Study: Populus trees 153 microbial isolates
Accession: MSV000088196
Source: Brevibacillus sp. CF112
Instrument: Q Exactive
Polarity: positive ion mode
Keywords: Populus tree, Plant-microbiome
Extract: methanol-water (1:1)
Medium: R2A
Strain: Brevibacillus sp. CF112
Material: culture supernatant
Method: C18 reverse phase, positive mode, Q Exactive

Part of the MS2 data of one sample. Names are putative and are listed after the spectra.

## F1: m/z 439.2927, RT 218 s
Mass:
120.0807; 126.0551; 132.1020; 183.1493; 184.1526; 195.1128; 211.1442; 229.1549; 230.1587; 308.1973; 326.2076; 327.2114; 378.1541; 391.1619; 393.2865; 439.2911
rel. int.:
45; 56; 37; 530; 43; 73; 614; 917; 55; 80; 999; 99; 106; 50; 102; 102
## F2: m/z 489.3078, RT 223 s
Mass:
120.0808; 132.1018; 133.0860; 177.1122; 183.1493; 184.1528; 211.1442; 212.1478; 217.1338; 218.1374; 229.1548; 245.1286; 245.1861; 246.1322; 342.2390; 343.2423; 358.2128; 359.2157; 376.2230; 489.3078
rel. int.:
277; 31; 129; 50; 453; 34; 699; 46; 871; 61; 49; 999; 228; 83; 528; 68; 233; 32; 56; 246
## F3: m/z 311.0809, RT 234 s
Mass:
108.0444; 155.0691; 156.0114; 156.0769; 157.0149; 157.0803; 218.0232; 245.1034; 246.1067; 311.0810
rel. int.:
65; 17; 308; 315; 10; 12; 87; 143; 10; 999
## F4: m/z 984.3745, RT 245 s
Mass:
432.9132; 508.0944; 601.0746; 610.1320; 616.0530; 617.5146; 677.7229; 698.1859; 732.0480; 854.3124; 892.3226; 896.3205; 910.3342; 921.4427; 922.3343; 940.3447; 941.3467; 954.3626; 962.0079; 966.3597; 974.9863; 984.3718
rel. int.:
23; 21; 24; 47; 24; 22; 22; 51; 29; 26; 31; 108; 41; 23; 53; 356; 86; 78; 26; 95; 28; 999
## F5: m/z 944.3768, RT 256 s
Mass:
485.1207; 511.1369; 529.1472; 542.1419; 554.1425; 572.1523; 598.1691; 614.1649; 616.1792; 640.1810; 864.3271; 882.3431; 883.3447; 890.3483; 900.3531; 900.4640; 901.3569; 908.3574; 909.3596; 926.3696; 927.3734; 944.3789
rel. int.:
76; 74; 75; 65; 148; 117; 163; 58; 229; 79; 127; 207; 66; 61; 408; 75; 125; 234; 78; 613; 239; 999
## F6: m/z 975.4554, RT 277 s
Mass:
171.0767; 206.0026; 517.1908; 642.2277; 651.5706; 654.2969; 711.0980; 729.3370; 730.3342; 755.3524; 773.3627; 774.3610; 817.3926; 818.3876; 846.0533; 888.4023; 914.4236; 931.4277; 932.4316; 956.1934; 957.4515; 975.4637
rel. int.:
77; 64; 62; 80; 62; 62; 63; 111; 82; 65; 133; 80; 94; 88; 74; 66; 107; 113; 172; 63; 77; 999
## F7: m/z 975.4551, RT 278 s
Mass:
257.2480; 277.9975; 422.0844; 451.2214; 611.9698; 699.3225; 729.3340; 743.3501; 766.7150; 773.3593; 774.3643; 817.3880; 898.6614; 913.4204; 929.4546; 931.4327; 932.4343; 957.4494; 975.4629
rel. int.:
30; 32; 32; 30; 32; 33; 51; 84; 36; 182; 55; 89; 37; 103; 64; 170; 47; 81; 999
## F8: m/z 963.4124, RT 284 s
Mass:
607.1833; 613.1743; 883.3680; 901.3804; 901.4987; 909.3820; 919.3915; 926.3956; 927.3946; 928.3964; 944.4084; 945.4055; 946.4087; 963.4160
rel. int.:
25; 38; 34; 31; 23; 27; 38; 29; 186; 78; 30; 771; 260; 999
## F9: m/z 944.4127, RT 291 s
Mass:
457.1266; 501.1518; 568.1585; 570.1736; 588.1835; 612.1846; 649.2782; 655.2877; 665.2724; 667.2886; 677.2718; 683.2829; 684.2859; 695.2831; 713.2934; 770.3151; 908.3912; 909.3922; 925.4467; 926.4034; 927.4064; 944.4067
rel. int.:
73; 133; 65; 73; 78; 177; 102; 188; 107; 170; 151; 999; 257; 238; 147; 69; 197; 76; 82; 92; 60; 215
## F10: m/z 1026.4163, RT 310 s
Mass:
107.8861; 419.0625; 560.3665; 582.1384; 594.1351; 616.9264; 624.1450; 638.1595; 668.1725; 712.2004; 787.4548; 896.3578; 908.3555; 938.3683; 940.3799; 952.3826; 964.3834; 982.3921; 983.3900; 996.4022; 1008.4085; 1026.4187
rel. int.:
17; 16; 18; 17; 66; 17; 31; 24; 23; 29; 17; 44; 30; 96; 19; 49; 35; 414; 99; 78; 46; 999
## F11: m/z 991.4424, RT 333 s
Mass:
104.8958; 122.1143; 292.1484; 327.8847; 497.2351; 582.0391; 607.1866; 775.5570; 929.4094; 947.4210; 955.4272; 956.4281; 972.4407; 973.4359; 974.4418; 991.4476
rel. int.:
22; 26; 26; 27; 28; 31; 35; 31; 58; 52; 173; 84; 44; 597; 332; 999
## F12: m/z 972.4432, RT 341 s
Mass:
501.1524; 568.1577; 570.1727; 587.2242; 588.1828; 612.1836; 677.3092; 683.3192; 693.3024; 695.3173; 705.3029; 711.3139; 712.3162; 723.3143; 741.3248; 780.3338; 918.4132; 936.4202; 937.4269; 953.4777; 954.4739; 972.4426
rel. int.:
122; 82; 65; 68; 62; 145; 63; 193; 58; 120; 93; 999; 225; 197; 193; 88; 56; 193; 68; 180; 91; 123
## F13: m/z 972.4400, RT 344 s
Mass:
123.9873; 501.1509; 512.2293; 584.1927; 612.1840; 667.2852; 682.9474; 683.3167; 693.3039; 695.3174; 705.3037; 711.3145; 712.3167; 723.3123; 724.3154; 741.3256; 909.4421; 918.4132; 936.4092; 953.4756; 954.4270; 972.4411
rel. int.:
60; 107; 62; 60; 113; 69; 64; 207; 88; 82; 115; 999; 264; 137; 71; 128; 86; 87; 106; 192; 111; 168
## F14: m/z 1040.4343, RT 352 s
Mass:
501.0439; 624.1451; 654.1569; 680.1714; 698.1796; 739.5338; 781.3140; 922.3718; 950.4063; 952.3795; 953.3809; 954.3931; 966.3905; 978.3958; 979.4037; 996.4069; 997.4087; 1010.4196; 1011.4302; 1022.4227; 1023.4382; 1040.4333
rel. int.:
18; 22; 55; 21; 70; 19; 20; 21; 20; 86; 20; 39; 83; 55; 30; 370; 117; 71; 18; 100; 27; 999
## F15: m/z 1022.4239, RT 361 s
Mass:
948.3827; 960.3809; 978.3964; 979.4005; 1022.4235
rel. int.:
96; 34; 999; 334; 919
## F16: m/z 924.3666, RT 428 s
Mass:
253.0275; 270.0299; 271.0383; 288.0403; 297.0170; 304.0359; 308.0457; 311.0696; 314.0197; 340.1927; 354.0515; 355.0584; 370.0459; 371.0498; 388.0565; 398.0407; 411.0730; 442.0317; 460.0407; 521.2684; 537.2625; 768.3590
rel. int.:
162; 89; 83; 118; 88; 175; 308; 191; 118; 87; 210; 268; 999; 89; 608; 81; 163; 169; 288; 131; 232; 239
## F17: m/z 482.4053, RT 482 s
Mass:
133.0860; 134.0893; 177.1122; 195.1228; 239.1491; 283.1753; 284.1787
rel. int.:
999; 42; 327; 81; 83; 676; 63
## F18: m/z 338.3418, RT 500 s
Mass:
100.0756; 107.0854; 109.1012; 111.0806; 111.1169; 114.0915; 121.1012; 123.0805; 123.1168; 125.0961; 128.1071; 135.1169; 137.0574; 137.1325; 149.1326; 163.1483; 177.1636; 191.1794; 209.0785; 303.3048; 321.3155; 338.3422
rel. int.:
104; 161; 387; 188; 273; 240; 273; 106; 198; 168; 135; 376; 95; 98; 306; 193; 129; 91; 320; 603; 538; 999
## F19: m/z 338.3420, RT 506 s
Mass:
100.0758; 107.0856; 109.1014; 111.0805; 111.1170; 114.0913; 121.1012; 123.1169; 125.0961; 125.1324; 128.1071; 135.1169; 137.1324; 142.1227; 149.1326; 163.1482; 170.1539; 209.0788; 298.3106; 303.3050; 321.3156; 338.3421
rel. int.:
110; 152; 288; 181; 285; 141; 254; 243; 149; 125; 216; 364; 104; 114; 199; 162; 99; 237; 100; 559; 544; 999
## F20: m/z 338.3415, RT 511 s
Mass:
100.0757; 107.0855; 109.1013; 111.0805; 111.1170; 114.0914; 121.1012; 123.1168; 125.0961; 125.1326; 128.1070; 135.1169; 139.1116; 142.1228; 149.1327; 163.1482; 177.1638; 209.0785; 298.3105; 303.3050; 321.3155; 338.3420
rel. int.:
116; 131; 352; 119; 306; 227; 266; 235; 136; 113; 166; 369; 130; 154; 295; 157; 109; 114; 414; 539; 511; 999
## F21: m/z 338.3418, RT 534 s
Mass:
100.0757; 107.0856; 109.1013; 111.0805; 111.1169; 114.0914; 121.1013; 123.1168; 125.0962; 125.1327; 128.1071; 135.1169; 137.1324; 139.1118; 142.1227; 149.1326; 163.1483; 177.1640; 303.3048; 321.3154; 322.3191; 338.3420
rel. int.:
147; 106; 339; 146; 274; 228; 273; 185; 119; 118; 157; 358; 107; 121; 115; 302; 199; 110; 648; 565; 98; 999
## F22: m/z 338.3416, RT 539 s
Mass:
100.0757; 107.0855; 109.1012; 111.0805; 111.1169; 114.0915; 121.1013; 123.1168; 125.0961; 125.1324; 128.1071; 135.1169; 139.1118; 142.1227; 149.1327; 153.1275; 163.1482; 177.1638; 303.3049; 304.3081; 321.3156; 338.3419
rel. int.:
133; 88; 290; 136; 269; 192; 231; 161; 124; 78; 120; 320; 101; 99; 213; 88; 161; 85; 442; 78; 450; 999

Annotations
F1 (439.2927): Ion C22H39N4O5+, likely [M+H]+ of C22H38N4O5; structure open. Class: Polypeptides.
Possible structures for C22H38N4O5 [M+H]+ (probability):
0.09 CC(C)CC(N)C(=O)N1CCCC1C(=O)N1CCCC1C(=O)NC(CC(C)C)C(=O)O
0.07 CCC(C)C(N)C(=O)N1CCCC1C(=O)N1CCCC1C(=O)NC(CC(C)C)C(=O)O (in silico)
0.04 CCC(C)C(NC(=O)C1CCCN1C(=O)C1CCCN1C(=O)C(N)CC(C)C)C(=O)O (in silico)
0.04 CCC(C)C(N)C(=O)N1CCCC1C(=O)N1CCCC1C(=O)NC(C(=O)O)C(C)CC (in silico)
0.76 not listed
F2 (489.3078): Ion C26H41N4O5+, likely [M+H]+ of C26H40N4O5; structure open. Class: Polypeptides.
F3 (311.0809): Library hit: Sulfadimethoxine; C12H14N4O4S; [M+H]+; COc1cc(NS(=O)(=O)c2ccc(N)cc2)nc(OC)n1. Belongs to Benzenoids > Benzene and substituted derivatives.
F4 (984.3745): No annotation.
F5 (944.3768): Not annotated.
F6 (975.4554): Not annotated.
F7 (975.4551): Unassigned.
F8 (963.4124): Unassigned.
F9 (944.4127): No annotation.
F10 (1026.4163): No confident match or formula.
F11 (991.4424): No confident match or formula.
F12 (972.4432): Not annotated.
F13 (972.4400): Not annotated.
F14 (1040.4343): Not annotated.
F15 (1022.4239): No annotation.
F16 (924.3666): Unknown.
F17 (482.4053): Ion C25H56NO7+, likely [M+NH4]+ of C25H52O7; structure open. Class: Organooxygen compounds.
Possible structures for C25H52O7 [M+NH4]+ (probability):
0.24 CCCCCCCCCCCCCOCCOCCOCCOCCOCCOCCO
0.08 CCCCCCCCCCCC(C)OCCOCCOCCOCCOCCOCCO (in silico)
0.68 not listed
F18 (338.3418): C22H43NO, [M+H]+: FA 22:1 amide or an isomer (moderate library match). Belongs to fatty acid amide.
F19 (338.3420): Tentative: FA 22:1 amide (C22H43NO, [M+H]+). Compound class: fatty acid amide.
F20 (338.3415): Level 3: C22H43NO | [M+H]+ | FA 22:1 amide or isomer. Double-bond position and branching are not determined. (fatty acid amide)
F21 (338.3418): Ion C22H44NO+, likely [M+H]+ of C22H43NO; structure open. Class: Fatty Acyls.
F22 (338.3416): [M+H]+ of FA 22:1 amide, C22H43NO; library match, given at the level the spectrum supports. (fatty acid amide)
